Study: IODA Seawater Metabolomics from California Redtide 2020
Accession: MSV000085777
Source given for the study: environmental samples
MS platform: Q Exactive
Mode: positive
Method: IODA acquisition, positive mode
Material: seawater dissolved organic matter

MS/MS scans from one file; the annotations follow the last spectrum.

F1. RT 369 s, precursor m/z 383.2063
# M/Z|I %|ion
125.0599|17|C7H9O2+
163.1117|26|C11H15O+
181.1223|100|C11H17O2+
329.1749|4|C20H25O4+ (3 H2O lost)
F2. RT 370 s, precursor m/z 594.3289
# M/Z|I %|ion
84.0451|4|C4H6NO+
85.0289|4|C4H5O2+
86.0970|41|C5H12N+
95.0497|4|C6H7O+
98.0605|9|C5H8NO+
107.0495|5|C7H7O+
120.0811|100|C8H10N+
126.0551|6|C6H8NO2+
130.0658|5|C9H8N+
141.1023|50|C7H13N2O+
159.0918|5|C10H11N2+
166.0860|11|C9H12NO2+
166.1232|10|C10H16NO+
169.0972|86|C8H13N2O2+
183.1494|54|C10H19N2O+
191.1183|28|C11H15N2O+
211.1442|66|C11H19N2O2+
213.1247|5|
219.1136|14|C12H15N2O2+
225.0915|6|C15H13O2+
264.1705|8|C14H22N3O2+
282.1812|43|C14H24N3O3+
288.1709|5|C16H22N3O2+
313.1547|28|C18H21N2O3+
316.1270|5|
316.1652|31|C17H22N3O3+
401.2554|24|C22H33N4O3+
429.2508|17|C23H33N4O4+
481.2437|25|C26H33N4O5+
594.3316|44|C32H44N5O6+ precursor
F3. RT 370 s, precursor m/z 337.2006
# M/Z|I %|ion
79.0549|9|C6H7+
81.0705|12|C6H9+
91.0546|8|C7H7+
93.0704|10|C7H9+
95.0496|8|C6H7O+
95.0860|8|C7H11+
105.0703|9|C8H9+
107.0858|8|C8H11+
109.0652|24|C7H9O+
119.0857|8|C9H11+
121.0651|7|C8H9O+
121.1015|6|
123.0807|8|C8H11O+
131.0858|8|
133.1013|7|
135.0803|7|C9H11O+
137.0598|100|C8H9O2+
145.1013|7|
157.1010|8|C12H13+
161.0962|8|C11H13O+
171.1168|8|C13H15+
175.1118|51|C12H15O+
188.0707|6|
189.1273|10|C13H17O+
193.0864|6|C11H13O3+
193.1223|76|C12H17O2+
217.1219|9|C14H17O2+
241.1221|7|C16H17O2+ (C3H12O3 lost)
255.1374|6|C17H19O2+ (C2H10O3 lost)
263.1278|10|C15H19O4+ (C4H10O lost)
273.1489|8|C17H21O3+ (C2H8O2 lost)
277.1429|7|C16H21O4+ (C3H8O lost)
301.1435|9|
319.1537|14|
319.1908|9|C19H27O4+ (H2O lost)
337.2010|50|C19H29O5+ precursor
F4. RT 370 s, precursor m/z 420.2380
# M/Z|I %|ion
76.0400|12|C2H6NO2+
81.0705|8|C6H9+
91.0548|38|C7H7+
93.0705|8|C7H9+
105.0703|10|C8H9+
107.0859|12|C8H11+
117.0702|10|C9H9+
119.0858|9|C9H11+
120.0811|15|C8H10N+
129.0700|16|C10H9+
131.0856|39|
133.1013|15|
135.0805|48|C9H11O+
141.0698|10|C11H9+
143.0854|8|C11H11+
147.0803|13|C10H11O+
147.1168|10|C11H15+
148.1120|8|C10H14N+
157.1011|9|C12H13+
159.0804|8|C11H11O+
161.0961|23|C11H13O+
169.1012|24|C13H13+
175.1121|10|C12H15O+
179.1066|9|C11H15O2+
181.1009|14|C14H13+
187.1120|9|C13H15O+
199.1122|10|C14H15O+
206.1177|33|C12H16NO2+
263.1798|10|C20H23+
291.1744|13|C21H23O+
308.2002|11|C21H26NO+
318.1558|22|
326.2113|18|C21H28NO2+ (C2H6O4 lost)
362.1445|9|
384.2173|27|C23H30NO4+ (2 H2O lost)
402.2278|100|C23H32NO5+ (H2O lost)
F5. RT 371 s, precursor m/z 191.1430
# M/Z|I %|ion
79.0549|3|C6H7+
81.0705|3|C6H9+
87.0445|2|
91.0547|4|C7H7+
93.0704|6|C7H9+ (C6H10O lost)
95.0496|1|C6H7O+ (C7H12 lost)
95.0859|1|C7H11+ (C6H8O lost)
105.0702|5|C8H9+ (C5H10O lost)
107.0495|2|C7H7O+ (C6H12 lost)
107.0859|12|C8H11+ (C5H8O lost)
109.0651|2|C7H9O+ (C6H10 lost)
117.0701|4|C9H9+ (C4H10O lost)
119.0857|5|C9H11+ (C4H8O lost)
121.0650|5|C8H9O+ (C5H10 lost)
121.1014|5|
123.0806|3|C8H11O+ (C5H8 lost)
129.0697|1|C10H9+ (C3H10O lost)
131.0856|12|
133.0647|1|C9H9O+ (C4H10 lost)
133.1012|7|
135.0805|9|C9H11O+ (C4H8 lost)
135.1169|2|C10H15+ (C3H4O lost)
137.0963|1|C9H13O+ (C4H6 lost)
145.0655|1|
145.1012|8|
147.0804|1|C10H11O+ (C3H8 lost)
147.1168|18|C11H15+ (C2H4O lost)
149.0597|1|
149.0961|15|C10H13O+ (C3H6 lost)
149.1325|15|C11H17+ (C2H2O lost)
163.0754|1|
163.1118|3|C11H15O+ (C2H4 lost)
163.1481|2|C12H19+ (CO lost)
173.0964|2|
173.1325|14|C13H17+ (H2O lost)
191.1430|100|C13H19O+ precursor
F6. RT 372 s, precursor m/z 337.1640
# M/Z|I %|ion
79.0548|8|C6H7+
81.0705|16|C6H9+
91.0547|9|C7H7+
93.0703|10|C7H9+
95.0496|9|C6H7O+
95.0861|8|C7H11+
105.0702|13|C8H9+
107.0858|8|C8H11+
109.0651|31|C7H9O+
119.0856|10|C9H11+
121.1013|7|
131.0856|7|
133.1014|12|
135.0804|10|C9H11O+
137.0597|100|C8H9O2+
139.0753|7|C8H11O2+
143.0855|8|C11H11+
145.1012|10|
147.0803|8|C10H11O+
151.0752|7|C9H11O2+
157.1009|10|C12H13+
161.0959|7|C11H13O+
171.1170|9|C13H15+
175.1117|57|C12H15O+
189.1273|13|C13H17O+
193.1223|85|C12H17O2+
217.1221|10|C14H17O2+
219.1008|8|C13H15O3+
255.1379|8|C17H19O2+ (CH6O4 lost)
263.1271|10|C15H19O4+ (C3H6O2 lost)
273.1487|9|C17H21O3+ (CH2O2 + H2O lost)
277.1436|9|C16H21O4+ (C2H4O2 lost)
301.1438|11|C18H21O4+ (2 H2O lost)
319.1540|14|C18H23O5+ (H2O lost)
319.1905|9|
337.1623|44|C18H25O6+ precursor
F7. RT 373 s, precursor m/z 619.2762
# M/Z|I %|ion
86.0971|4|C5H12N+
120.0809|3|C8H10N+
315.1332|4|C17H19N2O4+
317.1488|4|C17H21N2O4+
348.1710|5|C21H22N3O2+
406.1756|7|C23H24N3O4+
407.1842|6|
418.2127|4|C25H28N3O3+
434.2072|5|C25H28N3O4+
436.2230|56|C25H30N3O4+
480.2127|27|C26H30N3O6+
557.2751|3|C32H37N4O5+ (CH2O3 lost)
601.2652|21|C33H37N4O7+ (H2O lost)
619.2761|100|C33H39N4O8+ precursor
F8. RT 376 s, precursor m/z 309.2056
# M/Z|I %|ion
79.0549|3|C6H7+
81.0705|4|C6H9+
91.0548|4|C7H7+
93.0704|4|C7H9+
95.0497|4|C6H7O+
95.0861|6|C7H11+
101.0238|8|C4H5O3+
105.0702|5|C8H9+
107.0859|5|C8H11+
109.0650|4|C7H9O+
109.1015|3|C8H13+
119.0858|5|C9H11+
121.0651|14|C8H9O+
121.1015|4|
123.0804|3|C8H11O+
131.0855|4|
133.1013|10|
135.0805|4|C9H11O+
145.1010|4|
147.1166|6|C11H15+
151.0756|4|C9H11O2+
151.1116|5|C10H15O+
161.0962|3|C11H13O+
171.1169|4|
173.1325|3|C13H17+
175.1115|6|C12H15O+
189.1275|7|C13H17O+
193.1223|8|C12H17O2+
211.1324|5|C12H19O3+ (C6H10O lost)
247.1436|4|
273.1484|3|
273.1835|3|
291.1233|4|
291.1590|4|
291.1947|15|C18H27O3+ (H2O lost)
309.2051|100|C18H29O4+ precursor
F9. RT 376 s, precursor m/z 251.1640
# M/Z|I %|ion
95.0496|100|C6H7O+
105.0703|4|C8H9+
113.0600|5|C6H9O2+
121.0650|5|C8H9O+
131.0857|7|
133.1013|6|
145.1010|5|
149.0961|11|C10H13O+
159.0805|9|
177.0910|37|C11H13O2+ (C4H10O lost)
195.1016|40|C11H15O3+ (C4H8 lost)
215.1426|4|C15H19O+ (2 H2O lost)
233.1173|5|
233.1534|10|C15H21O2+ (H2O lost)
251.1640|22|C15H23O3+ precursor
F10. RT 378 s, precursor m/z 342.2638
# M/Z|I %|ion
79.0550|2|C6H7+
81.0705|11|C6H9+
83.0500|1|C5H7O+
84.0815|5|C5H10N+
91.0548|1|C7H7+
93.0702|1|C7H9+
95.0496|1|C6H7O+
95.0860|3|C7H11+
105.0703|2|C8H9+
107.0859|2|C8H11+
109.0653|2|C7H9O+
119.0859|1|C9H11+
121.1017|1|
123.0807|1|C8H11O+
123.1171|24|C9H15+
129.0698|1|C10H9+
131.0859|1|
133.1011|1|
140.1435|14|C9H18N+
145.1012|2|
147.0803|1|C10H11O+
157.1012|1|C12H13+
159.1171|1|C12H15+
161.0962|1|C11H13O+
169.1013|1|C13H13+
175.1117|1|C12H15O+
203.1283|2|C10H19O4+
243.1376|1|
261.1489|2|
271.1330|1|
279.1591|2|
289.1439|2|
307.1179|1|
307.1542|4|
325.1644|3|
342.2642|100|C19H36NO4+ precursor
F11. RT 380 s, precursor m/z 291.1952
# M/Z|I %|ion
79.0549|11|C6H7+
81.0705|16|C6H9+
93.0703|19|C7H9+
95.0495|10|C6H7O+
95.0859|20|C7H11+
105.0703|14|C8H9+
107.0493|10|C7H7O+
107.0858|17|C8H11+
109.0652|12|C7H9O+
109.1015|62|C8H13+
111.0808|36|C7H11O+
119.0857|14|C9H11+
121.1014|14|
123.0806|23|C8H11O+
131.0856|13|
133.1012|15|
135.0805|17|C9H11O+
145.1014|15|
149.0964|13|C10H13O+
151.0754|100|C9H11O2+
157.1013|12|C12H13+
161.0960|12|C11H13O+
171.1169|14|C13H15+
173.1325|10|C13H17+
175.1114|11|C12H15O+
189.1274|39|C13H17O+
191.1430|14|C13H19O+
197.1173|14|C11H17O3+ (C7H10 lost)
207.1380|74|C13H19O2+ (C5H8O lost)
215.1433|10|C15H19O+ (C3H8O2 lost)
217.1223|11|C14H17O2+ (C4H10O lost)
233.1534|41|C15H21O2+ (C3H6O lost)
273.1168|10|
273.1498|11|
273.1852|15|C18H25O2+ (H2O lost)
291.1960|47|C18H27O3+ precursor
F12. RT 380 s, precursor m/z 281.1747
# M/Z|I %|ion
79.0549|13|C6H7+
81.0705|11|C6H9+
91.0548|16|C7H7+
93.0704|12|C7H9+
95.0496|8|C6H7O+
95.0860|16|C7H11+
97.0653|100|C6H9O+
105.0703|15|C8H9+
107.0860|11|C8H11+
109.0651|7|C7H9O+
109.1016|6|C8H13+
117.0701|7|C9H9+
119.0858|31|C9H11+
121.0650|16|C8H9O+
121.1015|10|
123.0806|25|C8H11O+
125.0599|8|C7H9O2+
125.0963|11|C8H13O+
131.0856|12|
133.1013|22|
137.0962|11|C9H13O+
143.0855|7|C11H11+
145.1013|9|
149.0961|6|C10H13O+
157.1012|8|
159.1170|8|C12H15+
161.0961|11|C11H13O+
161.1325|10|C12H17+
179.1066|8|C11H15O2+
185.1326|15|C14H17+ (C2H8O4 lost)
199.1483|7|C15H19+ (CH6O4 lost)
217.1222|7|C14H17O2+ (C2H8O2 lost)
245.1535|10|C16H21O2+ (2 H2O lost)
263.1284|7|
263.1647|12|C16H23O3+ (H2O lost)
281.1750|46|C16H25O4+ precursor
F13. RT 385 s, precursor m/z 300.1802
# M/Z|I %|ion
107.0859|9|C8H11+
111.0808|5|C7H11O+
113.0600|9|C6H9O2+
113.0963|6|C7H13O+
123.0806|6|C8H11O+
125.0964|5|C8H13O+
139.0391|4|C7H7O3+
153.0911|6|C9H13O2+
155.1066|20|C9H15O2+
163.1119|5|C11H15O+
165.0911|5|C10H13O2+
177.1271|4|C12H17O+
181.0860|21|C10H13O3+
181.1220|10|C11H17O2+
205.1225|9|C13H17O2+ (C2H9NO3 lost)
207.1017|10|C12H15O3+ (C3H11NO2 lost)
219.1381|6|C14H19O2+ (CH7NO3 lost)
223.1329|39|C13H19O3+ (C2H7NO2 lost)
225.1121|23|C12H17O4+ (C3H9NO lost)
247.1328|13|C15H19O3+ (2 H2O + NH3 lost)
265.1434|47|C15H21O4+ (H2O + NH3 lost)
283.1539|100|C15H23O5+ (NH3 lost)
F14. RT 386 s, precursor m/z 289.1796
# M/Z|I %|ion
79.0548|64|C6H7+
81.0704|93|C6H9+
85.0653|64|C5H9O+
91.0547|72|C7H7+
93.0704|73|C7H9+
95.0496|38|C6H7O+
95.0860|63|C7H11+
105.0704|73|C8H9+
107.0495|38|C7H7O+
107.0859|72|C8H11+
109.0651|51|C7H9O+
117.0701|56|C9H9+
119.0857|69|C9H11+
121.0649|41|C8H9O+
121.1013|42|
129.0699|55|C10H9+
131.0856|70|
133.1011|63|
135.0802|41|C9H11O+
141.0696|41|C11H9+
143.0856|59|C11H11+
145.1012|48|
147.1167|41|C11H15+
155.0856|42|C12H11+
157.1011|71|C12H13+
159.0803|38|C11H11O+
159.1163|38|C12H15+
169.1014|55|C13H13+
171.1170|53|C13H15+
173.0962|45|C12H13O+
183.1168|43|C14H15+
187.1113|38|C13H15O+
199.1114|43|C14H15O+ (C4H10O2 lost)
211.1476|38|C16H19+ (C2H6O3 lost)
271.1696|100|C18H23O2+ (H2O lost)
289.1811|97|C18H25O3+ precursor
F15. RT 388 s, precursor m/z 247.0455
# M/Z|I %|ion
109.0287|17|C6H5O2+
169.0317|5|C8H9O2S+ (C2H6OS lost)
184.0552|11|C9H12O2S+•
191.0702|8|
215.0194|19|C9H11O2S2+ (CH4O lost)
216.9987|6|C8H9O3S2+ (C2H6 lost)
230.0429|100|C10H14O2S2+•
232.0221|43|C9H12O3S2+•
247.0455|64|C10H15O3S2+ precursor
F16. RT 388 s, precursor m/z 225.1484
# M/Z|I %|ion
81.0705|9|C6H9+
85.0290|12|C4H5O2+
91.0548|6|C7H7+
93.0704|8|C7H9+
95.0496|7|C6H7O+
95.0860|11|C7H11+
99.0445|17|C5H7O2+
105.0702|12|C8H9+
107.0859|17|C8H11+
109.0651|8|C7H9O+
109.1015|31|C8H13+
119.0858|13|C9H11+
121.1014|100|
123.0806|32|C8H11O+
123.1169|16|C9H15+
125.0962|8|C8H13O+
131.0855|5|
133.1012|7|
137.0961|9|C9H13O+ (C4H8O2 lost)
147.0803|7|
147.1167|13|C11H15+ (C2H6O3 lost)
149.0961|18|C10H13O+ (C3H8O2 lost)
151.0755|6|C9H11O2+ (C4H10O lost)
161.0961|7|C11H13O+ (C2H8O2 lost)
161.1325|18|C12H17+ (CH2O2 + H2O lost)
165.0911|8|C10H13O2+ (C3H8O lost)
165.1100|7|
165.1271|7|
167.1067|17|C10H15O2+ (C3H6O lost)
179.1068|8|C11H15O2+ (C2H6O lost)
179.1429|9|C12H19O+ (CH2O2 lost)
183.1382|9|
189.1274|11|C13H17O+ (2 H2O lost)
207.1034|7|
207.1379|48|C13H19O2+ (H2O lost)
225.1477|33|C13H21O3+ precursor
F17. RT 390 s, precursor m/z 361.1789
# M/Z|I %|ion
88.0221|4|C3H6NS+
93.0704|4|C7H9+
99.0557|8|C4H7N2O+
103.0217|5|C4H7OS+
142.0864|8|C7H12NO2+
159.0587|21|C6H11N2OS+
175.0537|6|
184.0967|9|C9H14NO3+
201.0699|9|C8H13N2O2S+
231.1165|22|C10H19N2O2S+
271.1108|6|C12H19N2O3S+ (C4H10O2 lost)
303.1372|100|C13H23N2O4S+ (C3H6O lost)
343.1645|10|
F18. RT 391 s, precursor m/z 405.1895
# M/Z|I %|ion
79.0548|12|C6H7+
81.0704|12|C6H9+
87.0447|6|
91.0548|13|C7H7+
93.0706|13|C7H9+
95.0497|11|C6H7O+
95.0860|11|C7H11+
97.0651|7|C6H9O+
105.0704|12|C8H9+
107.0495|9|C7H7O+
107.0858|11|C8H11+
109.0651|14|C7H9O+
109.1018|7|C8H13+
117.0704|7|C9H9+
119.0857|13|C9H11+
121.0653|9|C8H9O+
121.1017|6|
129.0699|8|C10H9+
131.0859|12|
133.0650|9|C9H9O+
133.1013|7|
135.0805|9|C9H11O+
137.0601|5|C8H9O2+
143.0858|8|C11H11+
145.0651|6|
145.1008|8|
147.0802|9|C10H11O+
149.0965|7|C10H13O+
151.0756|7|
159.0808|7|C11H11O+
161.0963|7|C11H13O+
163.0750|7|
191.1072|6|
369.1700|8|
387.1806|11|
405.1880|100|C22H29O7+ precursor

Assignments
F1 (383.2063): Best ion formula, uncertain: C20H31O7+. Confidence 0.81.
F2 (594.3289): C32H44N5O6+; most likely C32H43N5O6 as [M+H]+. No structure assigned. Likely class: Polypeptides.
F3 (337.2006): Best ion formula, uncertain: C19H29O5+.
F4 (420.2380): C23H34NO6+; most likely C23H33NO6 as [M+H]+. No structure assigned.
F5 (191.1430): The ion is C13H19O+.
F6 (337.1640): C18H25O6+; most likely C18H24O6 as [M+H]+. No structure assigned. Confidence 0.77.
F7 (619.2762): C33H39N4O8+; most likely C33H38N4O8 as [M+H]+. No structure assigned. Likely class: Tetrapyrroles and derivatives.
F8 (309.2056): The ion is C18H29O4+. Confidence 0.99.
F9 (251.1640): The ion is C15H23O3+.
F10 (342.2638): The ion is C19H36NO4+. Likely class: Fatty Acyls. Confidence 1.00.
F11 (291.1952): The ion is C18H27O3+. Confidence 0.99.
F12 (281.1747): C16H25O4+; most likely C16H24O4 as [M+H]+. No structure assigned. Confidence 0.74.
Chance of each structure for C16H24O4 [M+H]+: CC1CCCC=CC2CC(O)CC2C(O)C=CC(=O)O1: 13%; C=C1C(C)OC2OC3(C)CCC4C(C)CCC1C24OO3: 11%; CC1CCC2C(C)C(=O)CC3OC4(C)CCC1C32OO4: 5%; something else: 71%
F13 (300.1802): C15H26NO5+; most likely C15H22O5 as [M+NH4]+. No structure assigned. Confidence 0.99.
F14 (289.1796): The ion is C18H25O3+.
F15 (247.0455): C10H15O3S2+; most likely C10H14O3S2 as [M+H]+. No structure assigned. Confidence 0.95.
Chance of each structure for C10H14O3S2 [M+H]+: COc1cc([S+](C)[O-])c(OC)cc1SC (in silico): 18%; something else: 82%
F16 (225.1484): Level 3: related to the [M+H]+ ion of Walleminone, C=C1CC(O)C(O)C(C)C(=O)CC2C1CC2(C)C, with -C2H4 (-28.0313 Da). Formula C13H20O3, [M+H]+. The link is tentative.
F17 (361.1789): C16H29N2O5S+; most likely C16H28N2O5S as [M+H]+. No structure assigned. Confidence 0.95.
F18 (405.1895): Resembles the [M+H]+ spectrum of Atranone B (COC1=C(C(C)C)C2CC=C(C)C3OC(C)(O)C4C(=O)OC(=C(C)CCC2(C)OC1=O)C34, m/z 447.2377); the precursor differs by -C3H6. That gives C22H28O7 ([M+H]+). Treat the relationship as a lead only.
